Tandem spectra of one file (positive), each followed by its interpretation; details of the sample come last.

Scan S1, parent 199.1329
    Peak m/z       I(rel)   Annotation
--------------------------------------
     97.1015          100 C7H13+ (loss of C4H6O3)
    125.0962           62 C8H13O+ (loss of C3H6O2)
    107.0858           41 C8H11+ (loss of C3H8O3)
     83.0861           36 C6H11+ (loss of C5H8O3)
     79.0548           20 C6H7+ (loss of C5H12O3)
    135.0804           15 C9H11O+ (loss of C2H8O2)
     93.0703           14 C7H9+ (loss of C4H10O3)
     81.0704           13 C6H9+ (loss of C5H10O3)
     98.1048            9
    126.0995            7
    158.1537            5
    109.1014            5 C8H13+ (loss of C3H6O3)
    111.0807            5 C7H11O+ (loss of C4H8O2)
    153.0909            4 C9H13O2+ (loss of C2H6O)
    108.0891            4
     83.0497            4
    117.0701            3
     84.0893            3
     91.0546            3
Annotation: Ion formula C11H19O3+; adduct and structure open. RT = 4.0 min.
Candidates for C11H20O4 [M+H-H2O]+, with the chance of each: azelaic acid monoethyl ester, CCOC(=O)CCCCCCCC(=O)O: 0.16; other: 0.84

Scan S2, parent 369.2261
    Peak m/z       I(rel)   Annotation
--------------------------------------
    125.0962          100    C8H13O+
    369.2292           98 C20H33O6+ (precursor)
    189.1121           82 C9H17O4+ (loss of C11H16O2)
     81.0704           69      C6H9+
     95.0860           64     C7H11+
    109.1014           60     C8H13+
    107.0858           59     C8H11+
     97.1015           58     C7H13+
     93.0703           43      C7H9+
     83.0861           40     C6H11+
    135.0805           39    C9H11O+
    109.0651           38     C7H9O+
    119.0857           37     C9H11+
    153.0910           36   C9H13O2+
    147.1167           34    C11H15+
    105.0702           33      C8H9+
    149.0962           32   C10H13O+
    111.0808           32    C7H11O+
     95.0496           31     C6H7O+
    133.1013           30    C10H13+
    123.0806           28    C8H11O+
     79.0549           27      C6H7+
Annotation: Ion formula C20H33O6+; adduct and structure open. RT = 3.8 min

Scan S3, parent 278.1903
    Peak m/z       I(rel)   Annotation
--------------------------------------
    278.1900          100 C20H24N+ (precursor)
    233.1322           39 C18H17+ (loss of C2H7N)
     91.0547           30 C7H7+ (loss of C13H17N)
    117.0700           24 C9H9+ (loss of C11H15N)
    105.0702           24 C8H9+ (loss of C12H15N)
    191.0853           13 C15H11+ (loss of C5H13N)
    234.1355            9
     84.0813            7 C5H10N+ (loss of C15H14)
    155.0854            7 C12H11+ (loss of C8H13N)
    218.1087            6   C17H14+•
    205.1009            6 C16H13+ (loss of C4H11N)
    179.0854            3 C14H11+ (loss of C6H13N)
    118.0734            3
    192.0890            3
    129.0698            3 C10H9+ (loss of C10H15N)
    178.0776            2
    106.0735            2
     92.0580            2
    204.0931            1
    219.1129            1
Annotation: Ion formula C20H24N+; adduct and structure open. RT = 3.8 min

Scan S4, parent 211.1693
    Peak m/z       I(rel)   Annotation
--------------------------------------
    107.0858          100 C8H11+ (loss of C5H12O2)
    135.1168           71 C10H15+ (loss of C3H8O2)
    175.1481           54 C13H19+ (loss of 2 H2O)
     93.0703           38 C7H9+ (loss of C6H14O2)
    133.1012           35 C10H13+ (loss of C3H10O2)
    105.0702           34 C8H9+ (loss of C5H14O2)
    149.0597           31
    193.1587           28 C13H21O+ (loss of H2O)
     95.0860           27 C7H11+ (loss of C6H12O2)
    119.0857           27
     81.0705           26 C6H9+ (loss of C7H14O2)
    149.1324           21 C11H17+ (loss of C2H6O2)
    105.0338           18
     83.0861           18 C6H11+ (loss of C7H12O2)
    121.1013           15 C9H13+ (loss of C4H10O2)
    109.1014           15 C8H13+ (loss of C5H10O2)
     99.0445           14 C5H7O2+ (loss of C8H16)
     79.0548           12 C6H7+ (loss of C7H16O2)
    153.0909           12 C9H13O2+ (loss of C4H10)
    111.0806           11 C7H11O+ (loss of C6H12O)
     97.0652           10 C6H9O+ (loss of C7H14O)
    125.0963           10 C8H13O+ (loss of C5H10O)
Annotation: Likely formula C13H22O2 ([M+H]+, ion C13H23O2+). RT = 4.0 min.
Candidates for C13H22O2 [M+H]+, with the chance of each: CC(=O)CCC=C(C)CCC(=O)C(C)C (in silico): 0.09; C=C1CCC(O)C(C)(C)C1CCC(C)=O: 0.07; 4-(4-hydroxy-2,6,6-trimethylcyclohexen-1-yl)butan-2-one, CC(=O)CCC1=C(C)CC(O)CC1(C)C: 0.04; other: 0.80

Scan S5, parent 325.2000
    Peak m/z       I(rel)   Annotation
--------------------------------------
     83.0497          100     C5H7O+
    107.0859           89     C8H11+
     99.0445           85    C5H7O2+
     95.0860           85     C7H11+
     81.0704           82      C6H9+
     93.0703           76      C7H9+
    109.1015           71     C8H13+
    133.1012           66 C10H13+ (loss of C8H16O5)
    125.0962           62    C8H13O+
    123.0806           60    C8H11O+
    145.1012           60 C11H13+ (loss of C7H16O5)
    121.1028           58
    149.0959           57 C10H13O+ (loss of C8H16O4)
    109.0652           56     C7H9O+
    135.0805           55 C9H11O+ (loss of C9H18O4)
    119.0857           54     C9H11+
    137.0599           54 C8H9O2+ (loss of C10H20O3)
    105.0703           50      C8H9+
    153.0930           47
     95.0494           46     C6H7O+
    289.1847           45
     99.0808           45    C6H11O+
Annotation: Ion formula C18H29O5+; adduct and structure open. RT = 3.9 min

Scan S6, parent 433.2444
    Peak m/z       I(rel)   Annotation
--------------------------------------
    227.1275          100  C12H19O4+
    245.1381           97 C12H21O5+ (loss of C9H16O4)
    189.1120           86   C9H17O4+
    125.0962           82    C8H13O+
     97.1016           55     C7H13+
    415.2322           33 C21H35O8+ (loss of H2O)
    171.1014           18   C9H15O3+
    397.2218           17 C21H33O7+ (loss of 2 H2O)
    228.1309           17
    246.1414           17
    107.0858           16     C8H11+
     83.0860           13     C6H11+
    190.1153           11
    416.2356           11
    126.0994            8
    153.0909            8   C9H13O2+
    135.0804            8    C9H11O+
    143.1066            6   C8H15O2+
     81.0704            6      C6H9+
     79.0548            5      C6H7+
    398.2244            5
     93.0703            5      C7H9+
Annotation: Best ion formula, uncertain: C21H37O9+. RT = 4.0 min

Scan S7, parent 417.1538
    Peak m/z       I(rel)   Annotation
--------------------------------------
    167.0703          100   C9H11O3+
    201.1120           67  C10H17O4+
    227.1276           66 C12H19O4+ (loss of C10H6O4)
    213.1120           58  C11H17O4+
    401.2168           57
    181.0495           50    C9H9O4+
    129.0547           48    C6H9O3+
    125.0963           44    C8H13O+
    189.1121           42   C9H17O4+
    231.1223           39 C11H19O5+ (loss of C11H6O3)
    147.0652           37   C6H11O4+
    245.1379           37
    175.0965           36   C8H15O4+
     83.0861           35     C6H11+
    111.0444           33    C6H7O2+
    111.0808           26    C7H11O+
    191.0703           24  C11H11O3+
     97.1016           23     C7H13+
    383.2057           21
    173.0597           20   C11H9O2+
    101.0600           20    C5H9O2+
    107.0860           16     C8H11+
Annotation: Ion formula C22H25O8+; adduct and structure open. RT = 3.8 min.
Candidates, with the chance of each: Ciwujiatone, COc1cc(C(=O)C2COC(c3cc(OC)c(O)c(OC)c3)C2CO)cc(OC)c1O as [M+H-H2O]+: 0.16; COc1cc(C2OCC3C(c4cc(OC)c5c(c4)OCO5)OCC23)cc(OC)c1O as [M+H]+: 0.04; other: 0.80

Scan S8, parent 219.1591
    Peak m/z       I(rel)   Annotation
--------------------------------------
    127.1118          100 C8H15O+ (loss of C3H8O3)
    201.1482           58 C11H21O3+ (loss of H2O)
    109.1015           32 C8H13+ (loss of C3H10O4)
    145.1222           18 C8H17O2+ (loss of C3H6O2)
    159.1167           13
    128.1152           10
    202.1516           10
    105.0702            9 C8H9+ (loss of C3H14O4)
     89.0603            8 C4H9O2+ (loss of C7H14O2)
    201.1304            8
    133.1013            7 C10H13+ (loss of CH10O4)
     81.0704            7 C6H9+ (loss of C5H14O4)
    145.1017            6
     83.0497            6 C5H7O+ (loss of C6H16O3)
    131.0856            6 C10H11+ (loss of CH12O4)
    161.0960            6
    107.0859            6 C8H11+ (loss of C3H12O4)
    119.0858            6 C9H11+ (loss of C2H12O4)
     95.0859            5 C7H11+ (loss of C4H12O4)
    135.0806            5 C9H11O+ (loss of C2H12O3)
    173.1322            5
     93.0703            5 C7H9+ (loss of C4H14O4)
Annotation: Likely formula C11H22O4 ([M+H]+, ion C11H23O4+). RT = 3.9 min

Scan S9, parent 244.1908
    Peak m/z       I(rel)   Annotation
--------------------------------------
    226.1800          100 C13H24NO2+ (loss of H2O)
    180.1746           26 C12H22N+ (loss of CH2O2 + H2O)
    227.1832           19
    163.1480           14 C12H19+ (loss of CH7NO3)
     97.1016           14 C7H13+ (loss of C6H13NO3)
    125.0962           12 C8H13O+ (loss of C5H13NO2)
    189.1121           10
     81.0704           10 C6H9+ (loss of C7H17NO3)
     83.0861           10 C6H11+ (loss of C7H15NO3)
    107.0858            9 C8H11+ (loss of C5H15NO3)
     95.0859            8 C7H11+ (loss of C6H15NO3)
    198.1852            7 C12H24NO+ (loss of CH2O2)
    181.1587            6 C12H21O+ (loss of CH5NO2)
    121.1013            6 C9H13+ (loss of C4H13NO3)
    208.1693            5 C13H22NO+ (loss of 2 H2O)
    173.1324            5 C13H17+ (loss of H9NO3)
    183.1743            5 C12H23O+ (loss of CH3NO2)
    181.1779            5
     93.0703            4 C7H9+ (loss of C6H17NO3)
    111.0806            4
    109.1014            3
Annotation: Likely formula C13H25NO3 ([M+H]+, ion C13H26NO3+). RT = 3.8 min.
Candidates for C13H25NO3 [M+H]+, with the chance of each: 13-amino-13-oxotridecanoic acid, NC(=O)CCCCCCCCCCCC(=O)O (in silico): 0.21; other: 0.79

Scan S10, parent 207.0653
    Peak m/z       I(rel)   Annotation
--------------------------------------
    207.0651          100 C11H11O4+ (precursor)
    179.0702           34 C10H11O3+ (loss of CO)
    149.0597           28 C9H9O2+ (loss of C2H2O2)
    164.0467           24   C9H8O3+•
    147.0440           24 C9H7O2+ (loss of C2H4O2)
    149.0961           22
    119.0493           21 C8H7O+ (loss of C3H4O3)
    121.0649           20 C8H9O+ (loss of C3H2O3)
    151.0754           18 C9H11O2+ (loss of C2O2)
     91.0547           15 C7H7+ (loss of C4H4O4)
    177.0546           14 C10H9O3+ (loss of CH2O)
     99.0445           14 C5H7O2+ (loss of C6H4O2)
     93.0703           13 C7H9+ (loss of C4H2O4)
    106.0417           11    C7H6O+•
    192.0416           10  C10H8O4+•
    107.0858            9 C8H11+ (loss of C3O4)
    105.0703            8 C8H9+ (loss of C3H2O4)
    123.0806            8 C8H11O+ (loss of C3O3)
    133.1011            7
    147.1169            7
    136.0520            7   C8H8O2+•
    119.0857            7 C9H11+ (loss of C2O4)
Annotation: Ion formula C11H11O4+; adduct and structure open. RT = 4.0 min

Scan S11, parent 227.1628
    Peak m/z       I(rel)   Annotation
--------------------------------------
    109.1015          100 C8H13+ (loss of C5H10O3)
     99.0445           65 C5H7O2+ (loss of C8H16O)
    123.0806           61 C8H11O+ (loss of C5H12O2)
    209.1532           59 C13H21O2+ (loss of H2O)
    151.1117           46 C10H15O+ (loss of C3H8O2)
     95.0859           45 C7H11+ (loss of C6H12O3)
    125.0962           44 C8H13O+ (loss of C5H10O2)
    107.0859           39 C8H11+ (loss of C5H12O3)
    133.1012           34 C10H13+ (loss of C3H10O3)
     81.0704           32 C6H9+ (loss of C7H14O3)
    167.1430           32 C11H19O+ (loss of C2H4O2)
    149.1323           27 C11H17+ (loss of C2H6O3)
     93.0703           27 C7H9+ (loss of C6H14O3)
    191.1431           26 C13H19O+ (loss of 2 H2O)
    121.1014           25 C9H13+ (loss of C4H10O3)
     97.1015           24 C7H13+ (loss of C6H10O3)
    173.1346           23
    167.0705           22
    153.0909           21 C9H13O2+ (loss of C4H10O)
    119.0856           20 C9H11+ (loss of C4H12O3)
    111.0807           20 C7H11O+ (loss of C6H12O2)
     99.0808           19 C6H11O+ (loss of C7H12O2)
Annotation: Likely formula C13H22O3 ([M+H]+, ion C13H23O3+). RT = 3.9 min

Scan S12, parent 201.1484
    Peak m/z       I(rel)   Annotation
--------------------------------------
    201.1479          100 C11H21O3+ (precursor)
    127.1118           58 C8H15O+ (loss of C3H6O2)
    109.1015           32 C8H13+ (loss of C3H8O3)
    145.1222           30 C8H17O2+ (loss of C3H4O)
     89.0602           26
    105.0339           21
    159.1168           16
    145.1012           16
     81.0704           13 C6H9+ (loss of C5H12O3)
    185.1349           12
    103.0756           11 C5H11O2+ (loss of C6H10O)
    143.0853           10
    157.1008            9
     95.0861            9 C7H11+ (loss of C4H10O3)
    105.0701            9 C8H9+ (loss of C3H12O3)
    191.0587            9
    119.0870            8
     93.0703            8 C7H9+ (loss of C4H12O3)
    107.0859            7 C8H11+ (loss of C3H10O3)
    131.0870            7
    128.1147            7
    157.0517            7
Annotation: Ion formula C11H21O3+; adduct and structure open. RT = 3.8 min

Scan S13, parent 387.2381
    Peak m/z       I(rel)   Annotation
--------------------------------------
    125.0962          100    C8H13O+
     97.1016           89     C7H13+
    189.1120           67 C9H17O4+ (loss of C11H18O3)
    387.2381           51 C20H35O7+ (precursor)
    107.0858           33     C8H11+
     83.0861           27     C6H11+
     79.0548           21      C6H7+
    284.2580           19
     81.0704           15      C6H9+
    227.1273           14 C12H19O4+ (loss of C8H16O3)
    171.1015           13   C9H15O3+
    143.1066           12   C8H15O2+
    153.0909           10   C9H13O2+
    266.2476           10
    190.1154            9
    126.0996            8
    199.1326            8 C11H19O3+ (loss of C9H16O4)
    135.0805            8    C9H11O+
    369.2275            8 C20H33O6+ (loss of H2O)
     98.1050            7
    245.1381            7 C12H21O5+ (loss of C8H14O2)
     93.0703            6      C7H9+
Annotation: Ion formula C20H35O7+; adduct and structure open. RT = 3.8 min

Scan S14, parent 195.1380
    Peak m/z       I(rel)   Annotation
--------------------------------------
     81.0704          100 C6H9+ (loss of C6H10O2)
     93.0703           67 C7H9+ (loss of C5H10O2)
    135.1168           55 C10H15+ (loss of C2H4O2)
    133.1011           49 C10H13+ (loss of C2H6O2)
    195.1376           46 C12H19O2+ (precursor)
     95.0860           41 C7H11+ (loss of C5H8O2)
    107.0858           39 C8H11+ (loss of C4H8O2)
    149.1324           39 C11H17+ (loss of CH2O2)
    159.1167           33 C12H15+ (loss of 2 H2O)
     79.0548           33 C6H7+ (loss of C6H12O2)
     91.0547           31 C7H7+ (loss of C5H12O2)
    131.0855           21 C10H11+ (loss of C2H8O2)
    177.1273           21 C12H17O+ (loss of H2O)
    121.1013           18 C9H13+ (loss of C3H6O2)
    117.0701           18 C9H9+ (loss of C3H10O2)
     97.0652           17 C6H9O+ (loss of C6H10O)
    135.0806           17 C9H11O+ (loss of C3H8O)
    105.0702           15 C8H9+ (loss of C4H10O2)
     83.0861           15 C6H11+ (loss of C6H8O2)
     95.0495           13 C6H7O+ (loss of C6H12O)
     83.0496           11 C5H7O+ (loss of C7H12O)
     89.0602           11
Annotation: Ion formula C12H19O2+; adduct and structure open. RT = 3.8 min

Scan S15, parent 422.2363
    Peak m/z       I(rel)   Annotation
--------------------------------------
    227.1274          100 C12H19O4+ (loss of C7H17NO5)
    245.1378           98 C12H21O5+ (loss of C7H15NO4)
    213.1118           85  C11H17O4+
    387.2006           79 C19H31O8+ (loss of H2O + NH3)
    217.1067           70  C10H17O5+
    231.1221           62 C11H19O5+ (loss of C8H17NO4)
    125.0962           54    C8H13O+
    189.1120           53   C9H17O4+
    175.0966           52   C8H15O4+
    143.0703           52   C7H11O3+
     83.0861           46     C6H11+
    111.0807           34    C7H11O+
    107.0858           30     C8H11+
     81.0704           24      C6H9+
    199.0964           24  C10H15O4+
     97.1016           24     C7H13+
     93.0703           24      C7H9+
    157.0880           24  C11H11N+•
    388.2047           22
     95.0859           21     C7H11+
    119.0857           21     C9H11+
    123.0420           20
Annotation: Ion formula C19H36NO9+; adduct and structure open. RT = 3.5 min

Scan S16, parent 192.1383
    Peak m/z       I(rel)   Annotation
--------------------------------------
    119.0493          100 C8H7O+ (loss of C4H11N)
    192.1381           85 C12H18NO+ (precursor)
    135.1168           32 C10H15+ (loss of C2H3NO)
     93.0703           23 C7H9+ (loss of C5H9NO)
    107.0858           16 C8H11+ (loss of C4H7NO)
    133.1011           15 C10H13+ (loss of C2H5NO)
    161.0596           11
    105.0702           10 C8H9+ (loss of C4H9NO)
    120.0526           10
    119.0857            9 C9H11+ (loss of C3H7NO)
    133.0648            8 C9H9O+ (loss of C3H9N)
    175.1480            8
    147.1167            6 C11H15+ (loss of CH3NO)
     91.0547            6 C7H7+ (loss of C5H11NO)
    100.0760            6 C5H10NO+ (loss of C7H8)
    109.0650            5 C7H9O+ (loss of C5H9N)
     81.0704            4
     95.0859            3
Annotation: Ion formula C12H18NO+; adduct and structure open. RT = 3.9 min

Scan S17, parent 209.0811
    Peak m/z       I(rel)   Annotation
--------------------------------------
    149.0596          100 C9H9O2+ (loss of C2H4O2)
     99.0444           44 C5H7O2+ (loss of C6H6O2)
    121.0649           41 C8H9O+ (loss of C3H4O3)
    135.1167           31
    133.1011           30
    106.0415           30    C7H6O+•
    105.0337           27 C7H5O+ (loss of C4H8O3)
    177.0544           26 C10H9O3+ (loss of CH4O)
     93.0703           25 C7H9+ (loss of C4H4O4)
    153.0908           23 C9H13O2+ (loss of C2O2)
    175.1480           19
    107.0858           17 C8H11+ (loss of C3H2O4)
     91.0546           15 C7H7+ (loss of C4H6O4)
    125.0598           15 C7H9O2+ (loss of C4H4O2)
     93.0339           15 C6H5O+ (loss of C5H8O3)
    151.1115           14
    123.0806           14 C8H11O+ (loss of C3H2O3)
    119.0856           14 C9H11+ (loss of C2H2O4)
     95.0859           13 C7H11+ (loss of C4H2O4)
     95.0495           13 C6H7O+ (loss of C5H6O3)
     85.0653           13 C5H9O+ (loss of C6H4O3)
    181.0858           13 C10H13O3+ (loss of CO)
Annotation: Ion formula C11H13O4+; adduct and structure open. RT = 3.6 min

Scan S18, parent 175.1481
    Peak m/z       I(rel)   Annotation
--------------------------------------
    175.1480          100 C13H19+ (precursor)
    133.1012           56 C10H13+ (loss of C3H6)
    119.0857           52 C9H11+ (loss of C4H8)
    105.0702           22 C8H9+ (loss of C5H10)
     81.0704           16 C6H9+ (loss of C7H10)
     95.0859           15 C7H11+ (loss of C6H8)
    147.1167           13 C11H15+ (loss of C2H4)
    107.0857            9 C8H11+ (loss of C5H8)
     91.0546            8 C7H7+ (loss of C6H12)
     93.0704            8 C7H9+ (loss of C6H10)
    131.0857            7 C10H11+ (loss of C3H8)
    134.1045            7
    120.0889            6
    121.1013            5 C9H13+ (loss of C4H6)
    159.1167            4 C12H15+ (loss of CH4)
     87.0447            3
    157.1029            3
     79.0555            3
    159.0822            3
    121.0662            3
    117.0713            3
    135.0817            3
Annotation: Ion formula C13H19+; adduct and structure open. May be an in-source fragment. RT = 4.0 min

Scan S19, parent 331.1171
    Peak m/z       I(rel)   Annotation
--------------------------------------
    331.1172          100 C18H19O6+ (precursor)
    167.0702           45 C9H11O3+ (loss of C9H8O3)
    137.0596           44 C8H9O2+ (loss of C10H10O4)
    198.1850           38
     81.0705           20      C6H9+
    251.1636           18
     93.0703           18      C7H9+
    149.0596           18 C9H9O2+ (loss of C9H10O4)
    115.0869           17
     95.0859           17     C7H11+
    109.0650           16     C7H9O+
    288.0982           15 C16H16O5+•
    211.0755           15 C14H11O2+ (loss of C4H8O4)
    125.0962           14    C8H13O+
     95.0495           14     C6H7O+
    133.1012           14 C10H13+ (loss of C8H6O6)
    107.0858           13     C8H11+
    109.1015           13     C8H13+
    123.0805           12    C8H11O+
    121.1016           11     C9H13+
    105.0701           10      C8H9+
    183.0802           10 C13H11O+ (loss of C5H8O5)
Annotation: Ion formula C18H19O6+; adduct and structure open. RT = 3.9 min

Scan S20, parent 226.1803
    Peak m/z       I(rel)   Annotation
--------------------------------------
    226.1799          100 C13H24NO2+ (precursor)
    180.1745           67 C12H22N+ (loss of CH2O2)
    163.1480           32 C12H19+ (loss of CH5NO2)
     81.0704           26 C6H9+ (loss of C7H15NO2)
     95.0859           25 C7H11+ (loss of C6H13NO2)
     83.0861           24 C6H11+ (loss of C7H13NO2)
    107.0858           22 C8H11+ (loss of C5H13NO2)
     97.1016           21 C7H13+ (loss of C6H11NO2)
    121.1013           19 C9H13+ (loss of C4H11NO2)
    109.1014           14 C8H13+ (loss of C5H11NO2)
    125.0961           14 C8H13O+ (loss of C5H11NO)
     93.0703           13 C7H9+ (loss of C6H15NO2)
    173.1323           11 C13H17+ (loss of 2 H2O + NH3)
    181.1585           11 C12H21O+ (loss of CH3NO)
    198.1850           10
    181.1779           10
     97.0652            8 C6H9O+ (loss of C7H15NO)
    111.0807            8 C7H11O+ (loss of C6H13NO)
    124.1122            8 C8H14N+ (loss of C5H10O2)
    208.1692            7 C13H22NO+ (loss of H2O)
     79.0548            7 C6H7+ (loss of C7H17NO2)
    209.1533            7 C13H21O2+ (loss of NH3)
Annotation: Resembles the [M+H-H2O]+ spectrum of Brassylic acid (O=C(O)CCCCCCCCCCCC(=O)O, m/z 227.1642); the precursor differs by +HN -O. That gives C13H24NO2+. Reads as O replaced by NH (such as acid to amide). Treat the relationship as a lead only. RT = 3.8 min

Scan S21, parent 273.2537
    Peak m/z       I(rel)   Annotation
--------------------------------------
    212.2008          100 C13H26NO+ (loss of C2H7NO)
    213.2041           18
    273.2532           11 C15H33N2O2+ (precursor)
    191.1064            4
Annotation: Ion formula C15H33N2O2+; adduct and structure open. RT = 3.8 min

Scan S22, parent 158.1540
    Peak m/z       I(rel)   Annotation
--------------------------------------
    158.1539          100 C9H20NO+ (precursor)
    102.0917           30 C5H12NO+ (loss of C4H8)
     88.0762            6 C4H10NO+ (loss of C5H10)
    103.0950            2
    128.9510            2
    146.9612            1
    116.1072            1 C6H14NO+ (loss of C3H6)
    131.0856            1
Annotation: Likely formula C9H19NO ([M+H]+, ion C9H20NO+). RT = 4.0 min

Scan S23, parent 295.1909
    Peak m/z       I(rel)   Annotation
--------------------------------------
    209.1169          100 C12H17O3+ (loss of C5H10O)
    277.1580           56
    121.0397           53
     95.0859           38     C7H11+
     93.0703           36      C7H9+
    107.0857           35 C8H11+ (loss of C9H16O4)
    121.1012           35 C9H13+ (loss of C8H14O4)
    125.0598           34 C7H9O2+ (loss of C10H18O2)
    127.1118           34 C8H15O+ (loss of C9H12O3)
     81.0704           30      C6H9+
     99.0445           26 C5H7O2+ (loss of C12H20O2)
    133.1012           26 C10H13+ (loss of C7H14O4)
    105.0702           26 C8H9+ (loss of C9H18O4)
    109.0650           26 C7H9O+ (loss of C10H18O3)
    237.0910           25
    145.1010           25 C11H13+ (loss of C6H14O4)
    119.0858           25 C9H11+ (loss of C8H16O4)
    125.0961           24 C8H13O+ (loss of C9H14O3)
    191.1064           24 C12H15O2+ (loss of C5H12O2)
     99.0809           23 C6H11O+ (loss of C11H16O3)
    109.1014           23 C8H13+ (loss of C9H14O4)
    123.0804           23 C8H11O+ (loss of C9H16O3)
Annotation: Ion formula C17H27O4+; adduct and structure open. RT = 3.5 min

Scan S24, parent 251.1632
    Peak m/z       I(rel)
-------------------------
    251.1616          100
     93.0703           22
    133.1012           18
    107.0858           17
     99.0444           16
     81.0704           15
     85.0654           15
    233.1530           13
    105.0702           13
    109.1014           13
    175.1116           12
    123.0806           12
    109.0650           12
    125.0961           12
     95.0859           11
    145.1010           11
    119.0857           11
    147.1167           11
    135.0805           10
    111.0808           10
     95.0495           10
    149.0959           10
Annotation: No confident match or formula. RT = 3.5 min

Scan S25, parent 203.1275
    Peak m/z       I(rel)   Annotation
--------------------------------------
     83.0861          100 C6H11+ (loss of C4H8O4)
    109.0651           87 C7H9O+ (loss of C3H10O3)
    111.0807           69 C7H11O+ (loss of C3H8O3)
    139.0753           44 C8H11O2+ (loss of C2H8O2)
    157.0878           42
    203.1301           40 C10H19O4+ (precursor)
    145.1011           22
    125.0961           19 C8H13O+ (loss of C2H6O3)
     97.1016           17 C7H13+ (loss of C3H6O4)
    157.1220           16 C9H17O2+ (loss of CH2O2)
     93.0703           16 C7H9+ (loss of C3H10O4)
     95.0859           15 C7H11+ (loss of C3H8O4)
    107.0858           14 C8H11+ (loss of C2H8O4)
    105.0701           13 C8H9+ (loss of C2H10O4)
    159.1167           13
     95.0496           13 C6H7O+ (loss of C4H12O3)
    129.0912           12 C7H13O2+ (loss of C3H6O2)
     79.0548           11 C6H7+ (loss of C4H12O4)
     81.0705           11 C6H9+ (loss of C4H10O4)
    187.1117           10
    121.0650           10 C8H9O+ (loss of C2H10O3)
    185.1349           10
Annotation: Likely formula C10H18O4 ([M+H]+, ion C10H19O4+). RT = 3.6 min.
Candidates for C10H18O4 [M+H]+, with the chance of each: 8-ethoxy-8-oxooctanoic acid, CCOC(=O)CCCCCCC(=O)O: 0.41; Sebacic acid, O=C(O)CCCCCCCCC(=O)O: 0.05; other: 0.54

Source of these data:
Listed for the study as a whole: Homo sapiens, environmental samples
Mass spectrometer: Orbitrap (Q-Exactive)
Study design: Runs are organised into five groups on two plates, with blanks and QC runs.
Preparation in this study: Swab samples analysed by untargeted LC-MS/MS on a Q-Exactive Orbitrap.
Sample: material: swab
Accession: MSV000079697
